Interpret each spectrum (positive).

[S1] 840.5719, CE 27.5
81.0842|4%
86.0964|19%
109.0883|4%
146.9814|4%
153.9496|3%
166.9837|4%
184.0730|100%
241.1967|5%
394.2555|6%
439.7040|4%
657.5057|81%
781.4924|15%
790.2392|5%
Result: The ion is C44H84NNaO10P+. Another ion of the same compound would help confirm this. Retention 10.4 min.
Peaks:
  86.0964 C5H12N+
  146.9814 C2H5NaO4P+
  394.2555 C20H37NNaO5+

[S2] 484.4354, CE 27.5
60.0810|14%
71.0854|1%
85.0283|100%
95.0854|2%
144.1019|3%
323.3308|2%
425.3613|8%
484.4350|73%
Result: Fragments are those of a acylcarnitine. Mass fits CAR 22:0, C29H57NO4, as [M+H]+. The spectrum gives chain length, not branching or attachment site. Retention 10.5 min.
Peaks:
  60.0810 C3H10N+
  85.0283 C4H5O2+
  425.3613 C26H49O4+
  484.4350 C29H58NO4+ precursor

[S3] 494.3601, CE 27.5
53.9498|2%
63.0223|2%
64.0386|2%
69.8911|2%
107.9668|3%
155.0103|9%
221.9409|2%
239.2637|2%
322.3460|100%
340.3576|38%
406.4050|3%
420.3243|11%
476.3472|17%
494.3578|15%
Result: Lipid LPE O-20:1 (C25H52NO6P, [M+H]+); chains and positions are not fixed. Retention 10.6 min.
Peaks:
  155.0103 C3H8O5P+
  322.3460 C22H44N+
  340.3576 C22H46NO+
  420.3243 C22H47NO4P+
  494.3578 C25H53NO6P+ precursor

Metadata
Mass spectrometer: Thermo Q Exactive Orbitrap
This injection: run type: pooled QC; method: positive mode; chromatography: Reversed phase; Imtakt Cadenza CD-C18 (150 x 2.1mm, 3um); material: Heart; sample source: Heart; genotype: CHCHD10 S55L Het
Data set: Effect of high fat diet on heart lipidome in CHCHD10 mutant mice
